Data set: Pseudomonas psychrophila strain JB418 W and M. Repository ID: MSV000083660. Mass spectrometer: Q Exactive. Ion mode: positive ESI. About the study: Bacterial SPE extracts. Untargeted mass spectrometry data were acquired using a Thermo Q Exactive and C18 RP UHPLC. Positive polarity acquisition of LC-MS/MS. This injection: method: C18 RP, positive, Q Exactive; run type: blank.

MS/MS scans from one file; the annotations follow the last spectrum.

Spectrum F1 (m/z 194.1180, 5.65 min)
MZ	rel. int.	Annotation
194.1179	100	C11H16NO2+ (precursor)
189.0439	4
167.0707	36
149.0604	7	C9H9O2+ loss of C2H7N
148.9774	8
137.0969	3	C9H13O+ loss of C2H3NO
135.0443	56	C8H7O2+ loss of C3H9N
133.1010	2	C10H13+ loss of CH3NO2
130.9666	3
123.1172	3	C9H15+ loss of C2HNO2
123.0806	4	C8H11O+ loss of C3H5NO
121.1014	3	C9H13+ loss of C2H3NO2
111.0805	2	C7H11O+ loss of C4H5NO
109.1015	5	C8H13+ loss of C3H3NO2
107.0857	3	C8H11+ loss of C3H5NO2
95.0856	5	C7H11+ loss of C4H5NO2
95.0494	31	C6H7O+ loss of C5H9NO
84.9600	6
81.0702	4	C6H9+ loss of C5H7NO2
67.0546	2	C5H7+ loss of C6H9NO2
58.0657	17	C3H8N+ loss of C8H8O2
57.0704	5	C4H9+ loss of C7H7NO2
Spectrum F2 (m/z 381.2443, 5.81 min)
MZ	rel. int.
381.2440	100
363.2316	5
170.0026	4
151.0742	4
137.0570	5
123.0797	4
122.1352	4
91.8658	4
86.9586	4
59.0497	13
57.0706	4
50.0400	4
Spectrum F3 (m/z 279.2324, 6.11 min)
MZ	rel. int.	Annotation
279.2318	69	C18H31O2+ (precursor)
261.2226	12	C18H29O+ loss of H2O
221.1906	26	C15H25O+ loss of C3H6O
149.1335	11	C11H17+ loss of C7H14O2
123.1170	11	C9H15+ loss of C9H16O2
121.1013	21	C9H13+ loss of C9H18O2
111.0807	9	C7H11O+ loss of C11H20O
109.1015	24	C8H13+ loss of C10H18O2
107.0855	18	C8H11+ loss of C10H20O2
99.0807	10	C6H11O+ loss of C12H20O
99.0443	12	C5H7O2+ loss of C13H24
95.0856	32	C7H11+ loss of C11H20O2
95.0492	100	C6H7O+ loss of C12H24O
93.0703	14	C7H9+ loss of C11H22O2
81.0702	41	C6H9+ loss of C12H22O2
81.0339	32	C5H5O+ loss of C13H26O
80.9480	11
71.0858	20	C5H11+
71.0495	10	C4H7O+
69.0702	12	C5H9+
67.0547	17	C5H7+
57.0704	14	C4H9+
Spectrum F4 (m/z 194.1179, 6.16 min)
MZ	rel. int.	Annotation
194.1177	100	C11H16NO2+ (precursor)
189.0434	2
167.0703	2
148.9772	6
139.1118	13	C9H15O+ loss of C2HNO
137.0964	3	C9H13O+ loss of C2H3NO
135.0441	56	C8H7O2+ loss of C3H9N
130.9663	4
123.1166	2	C9H15+ loss of C2HNO2
121.1013	2
111.9681	4
109.1013	5	C8H13+ loss of C3H3NO2
107.0855	2
95.0855	7	C7H11+ loss of C4H5NO2
95.0491	3	C6H7O+ loss of C5H9NO
93.0697	2
84.9598	3
81.0700	5	C6H9+ loss of C5H7NO2
69.0701	3	C5H9+ loss of C6H7NO2
58.0657	13	C3H8N+ loss of C8H8O2
57.0704	3	C4H9+ loss of C7H7NO2
56.9651	2
Spectrum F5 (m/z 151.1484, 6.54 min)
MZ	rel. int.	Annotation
151.1481	29	C11H19+ (precursor)
130.9673	7
130.1748	6
130.1638	7
128.0197	29
123.0804	11
110.0090	8
109.1013	61	C8H13+ loss of C3H6
109.0650	8
107.0856	7	C8H11+ loss of C3H8
105.0700	10
100.0243	17
95.0858	100	C7H11+ loss of C4H8
93.0695	8	C7H9+ loss of C4H10
88.0041	11
87.0043	24
81.0702	39	C6H9+ loss of C5H10
77.9991	10
69.0702	8	C5H9+ loss of C6H10
68.9432	6
67.0547	24	C5H7+ loss of C6H12
57.0703	10	C4H9+ loss of C7H10
Spectrum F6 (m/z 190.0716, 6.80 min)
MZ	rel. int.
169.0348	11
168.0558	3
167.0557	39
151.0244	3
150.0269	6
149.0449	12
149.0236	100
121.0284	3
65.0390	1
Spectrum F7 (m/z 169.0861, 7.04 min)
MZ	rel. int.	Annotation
169.0867	28	C9H13O3+ (precursor)
151.0758	9	C9H11O2+ loss of H2O
150.1907	6
141.0913	10	C8H13O2+ loss of CO
127.0756	18	C7H11O2+ loss of C2H2O
123.0806	53	C8H11O+ loss of CH2O2
111.0444	39	C6H7O2+ loss of C3H6O
110.0682	9
109.1012	9
109.0650	100	C7H9O+ loss of C2H4O2
106.9204	6
99.0807	5	C6H11O+ loss of C3H2O2
95.0854	9	C7H11+ loss of C2H2O3
86.9558	7
85.9634	5
85.1012	6	C6H13+ loss of C3O3
85.0650	7	C5H9O+ loss of C4H4O2
84.9598	11
81.0702	38	C6H9+ loss of C3H4O3
69.0337	11	C4H5O+ loss of C5H8O2
62.0103	5
Spectrum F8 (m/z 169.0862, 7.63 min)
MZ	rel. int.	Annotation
169.0862	24	C9H13O3+ (precursor)
151.0756	8	C9H11O2+ loss of H2O
127.0754	22	C7H11O2+ loss of C2H2O
123.0805	56	C8H11O+ loss of CH2O2
115.8712	7
111.0812	6	C7H11O+ loss of C2H2O2
111.0444	44	C6H7O2+ loss of C3H6O
109.8928	5
109.0650	100	C7H9O+ loss of C2H4O2
99.0808	6	C6H11O+ loss of C3H2O2
95.0853	6	C7H11+ loss of C2H2O3
83.0492	5	C5H7O+ loss of C4H6O2
81.0701	40	C6H9+ loss of C3H4O3
79.0543	8	C6H7+ loss of C3H6O3
69.0339	8	C4H5O+ loss of C5H8O2
Spectrum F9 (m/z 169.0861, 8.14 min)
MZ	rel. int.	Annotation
169.0869	31	C9H13O3+ (precursor)
152.8528	5
151.0766	7	C9H11O2+ loss of H2O
144.1624	5
127.0757	18	C7H11O2+ loss of C2H2O
127.0384	4	C6H7O3+ loss of C3H6
123.0805	61	C8H11O+ loss of CH2O2
119.9571	5
111.0441	29	C6H7O2+ loss of C3H6O
109.0650	100	C7H9O+ loss of C2H4O2
99.0806	8	C6H11O+ loss of C3H2O2
85.0648	6	C5H9O+ loss of C4H4O2
81.0702	38	C6H9+ loss of C3H4O3
70.8849	4
Spectrum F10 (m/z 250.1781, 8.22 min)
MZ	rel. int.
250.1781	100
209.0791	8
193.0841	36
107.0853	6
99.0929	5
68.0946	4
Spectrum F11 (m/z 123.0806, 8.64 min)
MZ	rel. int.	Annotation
123.0806	100	C8H11O+ (precursor)
113.9639	1
108.9585	1
108.0568	1
107.0605	1
105.0702	1
99.9481	1
95.0857	4	C7H11+ loss of CO
95.0606	1
95.0494	1	C6H7O+ loss of C2H4
90.9479	3
88.0234	8
83.0607	3
82.0652	1
81.0702	6	C6H9+ loss of C2H2O
79.0546	1	C6H7+ loss of C2H4O
79.0182	19	C5H3O+ loss of C3H8
72.9375	5
70.0129	5
67.0546	3	C5H7+ loss of C3H4O
56.9654	5
55.0548	1	C4H7+ loss of C4H4O
Spectrum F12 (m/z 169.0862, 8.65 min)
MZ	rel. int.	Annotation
169.0860	16	C9H13O3+ (precursor)
151.0752	6	C9H11O2+ loss of H2O
127.0754	18	C7H11O2+ loss of C2H2O
123.0804	46	C8H11O+ loss of CH2O2
119.9576	6
111.0442	34	C6H7O2+ loss of C3H6O
109.0650	100	C7H9O+ loss of C2H4O2
95.0855	5	C7H11+ loss of C2H2O3
82.0737	5
81.0702	35	C6H9+ loss of C3H4O3
76.9940	4
71.0497	4	C4H7O+ loss of C5H6O2
69.0339	4	C4H5O+ loss of C5H8O2
Spectrum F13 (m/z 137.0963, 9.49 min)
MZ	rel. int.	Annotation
137.0964	100	C9H13O+ (precursor)
122.0719	8	C8H10O+•
119.0851	7	C9H11+ loss of H2O
110.0716	11
109.1013	15	C8H13+ loss of CO
96.0809	11
95.0856	31	C7H11+ loss of C2H2O
95.0605	10
81.0702	13	C6H9+ loss of C3H4O
67.0547	18	C5H7+ loss of C4H6O
Spectrum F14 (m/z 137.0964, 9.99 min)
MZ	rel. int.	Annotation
137.0963	100	C9H13O+ (precursor)
122.0722	13	C8H10O+•
109.1015	20	C8H13+ loss of CO
109.0652	13	C7H9O+ loss of C2H4
107.0032	10
96.0560	14
95.0857	30	C7H11+ loss of C2H2O
67.0548	11	C5H7+ loss of C4H6O
Spectrum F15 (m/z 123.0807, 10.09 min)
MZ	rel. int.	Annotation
123.0807	100	C8H11O+ (precursor)
105.0145	1
95.0858	4	C7H11+ loss of CO
95.0608	1
91.8682	1
83.0606	3
82.9894	1
81.0703	5	C6H9+ loss of C2H2O
81.0453	1
79.0548	1	C6H7+ loss of C2H4O
67.0547	3	C5H7+ loss of C3H4O
Spectrum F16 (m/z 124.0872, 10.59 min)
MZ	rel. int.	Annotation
124.0872	100	C6H10N3+ (precursor)
107.0603	2	C6H7N2+ loss of NH3
95.0858	1
91.8652	1
83.0607	5	C4H7N2+ loss of C2H3N
81.0703	1
Spectrum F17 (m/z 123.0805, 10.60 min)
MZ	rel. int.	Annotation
123.0806	100	C8H11O+ (precursor)
108.0572	1	C7H8O+•
107.0599	1
95.0858	3	C7H11+ loss of CO
91.8666	2
83.0608	3
82.0654	1
81.0702	5	C6H9+ loss of C2H2O
79.0546	1	C6H7+ loss of C2H4O
69.0646	1
67.0546	2	C5H7+ loss of C3H4O
Spectrum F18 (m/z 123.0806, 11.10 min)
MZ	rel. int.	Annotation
123.0806	100	C8H11O+ (precursor)
107.0607	1
96.0809	1
95.0857	3	C7H11+ loss of CO
83.0605	2
82.0656	1
81.0703	3	C6H9+ loss of C2H2O
79.0546	1	C6H7+ loss of C2H4O
67.0546	2	C5H7+ loss of C3H4O
Spectrum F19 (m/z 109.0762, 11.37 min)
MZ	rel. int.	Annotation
109.0763	100	C6H9N2+ (precursor)
93.0450	2	C5H5N2+ loss of CH4
83.0608	2	C4H7N2+ loss of C2H2
82.0654	3	C5H8N+ loss of HCN
81.0704	6
79.0546	3
68.0499	4	C4H6N+ loss of C2H3N
67.0547	7	C5H7+ loss of CH2N2
53.0392	1	C4H5+ loss of C2H4N2
Spectrum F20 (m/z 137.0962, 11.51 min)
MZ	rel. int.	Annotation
137.0963	100	C9H13O+ (precursor)
122.0725	10	C8H10O+•
109.1015	21	C8H13+ loss of CO
97.0759	11
95.0858	39	C7H11+ loss of C2H2O
67.0548	25	C5H7+ loss of C4H6O
Spectrum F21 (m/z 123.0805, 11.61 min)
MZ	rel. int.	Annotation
123.0806	100	C8H11O+ (precursor)
107.0605	1
95.0855	4	C7H11+ loss of CO
95.0607	1
83.0606	3
82.0653	1
81.0700	4	C6H9+ loss of C2H2O
79.0543	1	C6H7+ loss of C2H4O
67.0547	3	C5H7+ loss of C3H4O

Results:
F1 (194.1180): The ion is C11H16NO2+.
F2 (381.2443): Not annotated.
F3 (279.2324): The ion is C18H31O2+.
F4 (194.1179): The ion is C11H16NO2+.
Ranked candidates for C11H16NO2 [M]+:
  (3-carboxyphenyl)methyl-trimethylazanium, C[N+](C)(C)Cc1cccc(C(=O)O)c1 (0.33)
  (4-carboxyphenyl)methyl-trimethylazanium, C[N+](C)(C)Cc1ccc(C(=O)O)cc1 (0.15)
  something else (0.52)
F5 (151.1484): The ion is C11H19+.
F6 (190.0716): No annotation.
F7 (169.0861): Ion C9H13O3+, likely [M+H]+ of C9H12O3; structure open.
Ranked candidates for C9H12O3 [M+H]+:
  3-methyl-2-(3-oxobutyl)-2H-furan-5-one, CC(=O)CCC1OC(=O)C=C1C (0.13)
  3,5-dimethyl-5-(2-oxopropyl)furan-2-one, CC(=O)CC1(C)C=C(C)C(=O)O1 (0.13)
  CC(=O)CCC1=C(C)COC1=O (in silico) (0.07)
  CC(=O)CC1OC(=O)C(C)=C1C (in silico) (0.03)
  something else (0.64)
F8 (169.0862): Ion C9H13O3+, likely [M+H]+ of C9H12O3; structure open.
Ranked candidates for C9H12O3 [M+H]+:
  3-methyl-2-(3-oxobutyl)-2H-furan-5-one, CC(=O)CCC1OC(=O)C=C1C (0.40)
  3,5-dimethyl-5-(2-oxopropyl)furan-2-one, CC(=O)CC1(C)C=C(C)C(=O)O1 (0.10)
  CC(=O)CCC1=C(C)COC1=O (in silico) (0.05)
  something else (0.45)
F9 (169.0861): Ion C9H13O3+, likely [M+H]+ of C9H12O3; structure open.
Ranked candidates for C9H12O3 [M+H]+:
  3-methyl-2-(3-oxobutyl)-2H-furan-5-one, CC(=O)CCC1OC(=O)C=C1C (0.40)
  3,5-dimethyl-5-(2-oxopropyl)furan-2-one, CC(=O)CC1(C)C=C(C)C(=O)O1 (0.10)
  CC(=O)CCC1=C(C)COC1=O (in silico) (0.05)
  something else (0.45)
F10 (250.1781): Unknown.
F11 (123.0806): Ion C8H11O+, likely [M+H]+ of C8H10O; structure open.
Ranked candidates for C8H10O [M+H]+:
  4-Methylbenzyl alcohol, Cc1ccc(CO)cc1 (0.04)
  Benzyl methyl ether, COCc1ccccc1 (0.04)
  1-Phenylethanol, CC(O)c1ccccc1 (0.04)
  2-Methylbenzyl alcohol, Cc1ccccc1CO (0.04)
  2-Phenylethanol, OCCc1ccccc1 (0.04)
  something else (0.80)
F12 (169.0862): Ion C9H13O3+, likely [M+H]+ of C9H12O3; structure open.
Ranked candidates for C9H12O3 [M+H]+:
  3-methyl-2-(3-oxobutyl)-2H-furan-5-one, CC(=O)CCC1OC(=O)C=C1C (0.40)
  3,5-dimethyl-5-(2-oxopropyl)furan-2-one, CC(=O)CC1(C)C=C(C)C(=O)O1 (0.10)
  CC(=O)CCC1=C(C)COC1=O (in silico) (0.05)
  something else (0.45)
F13 (137.0963): The ion is C9H13O+.
Ranked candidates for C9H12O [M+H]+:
  4-Ethyl-2-methylphenol, CCc1ccc(O)c(C)c1 (0.05)
  2-Ethyl-6-methylphenol, CCc1cccc(C)c1O (0.04)
  Cc1ccc(C(C)O)cc1 (0.04)
  2-Ethyl-4-methylphenol, CCc1cc(C)ccc1O (0.03)
  something else (0.84)
F14 (137.0964): The ion is C9H13O+. Estimated probability 1.00.
Ranked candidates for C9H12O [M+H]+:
  1-Phenyl-1-propanol, CCC(O)c1ccccc1 (0.16)
  something else (0.84)
F15 (123.0807): Ion C8H11O+, likely [M+H]+ of C8H10O; structure open. Class: Phenols.
Ranked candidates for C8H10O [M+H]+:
  3,4-Xylenol, Cc1ccc(O)cc1C (0.08)
  2,6-Xylenol, Cc1cccc(C)c1O (0.06)
  4-Ethylphenol, CCc1ccc(O)cc1 (0.05)
  2,4-dimethylphenol, Cc1ccc(O)c(C)c1 (0.04)
  2,3-dimethylphenol, Cc1cccc(O)c1C (0.04)
  something else (0.73)
F16 (124.0872): The ion is C6H10N3+. Estimated probability 1.00.
F17 (123.0805): Ion C8H11O+, likely [M+H]+ of C8H10O; structure open.
Ranked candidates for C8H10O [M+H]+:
  3,4-Xylenol, Cc1ccc(O)cc1C (0.08)
  2,6-Xylenol, Cc1cccc(C)c1O (0.06)
  4-Ethylphenol, CCc1ccc(O)cc1 (0.05)
  2,4-dimethylphenol, Cc1ccc(O)c(C)c1 (0.04)
  2,3-dimethylphenol, Cc1cccc(O)c1C (0.04)
  something else (0.73)
F18 (123.0806): Ion C8H11O+, likely [M+H]+ of C8H10O; structure open.
Ranked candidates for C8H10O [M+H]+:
  3,4-Xylenol, Cc1ccc(O)cc1C (0.08)
  2,6-Xylenol, Cc1cccc(C)c1O (0.06)
  4-Ethylphenol, CCc1ccc(O)cc1 (0.05)
  2,4-dimethylphenol, Cc1ccc(O)c(C)c1 (0.04)
  2,3-dimethylphenol, Cc1cccc(O)c1C (0.04)
  something else (0.73)
F19 (109.0762): The ion is C6H9N2+. Estimated probability 1.00.
F20 (137.0962): The ion is C9H13O+.
Ranked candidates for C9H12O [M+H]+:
  Mesitol, Cc1cc(C)c(O)c(C)c1 (0.27)
  2,3,6-Trimethylphenol, Cc1ccc(C)c(O)c1C (0.07)
  3,4,5-trimethylphenol, Cc1cc(O)cc(C)c1C (0.04)
  something else (0.62)
F21 (123.0805): Ion C8H11O+, likely [M+H]+ of C8H10O; structure open. Estimated probability 0.99.
Ranked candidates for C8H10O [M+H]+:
  3,4-Xylenol, Cc1ccc(O)cc1C (0.08)
  2,6-Xylenol, Cc1cccc(C)c1O (0.06)
  4-Ethylphenol, CCc1ccc(O)cc1 (0.05)
  2,4-dimethylphenol, Cc1ccc(O)c(C)c1 (0.04)
  2,3-dimethylphenol, Cc1cccc(O)c1C (0.04)
  something else (0.73)
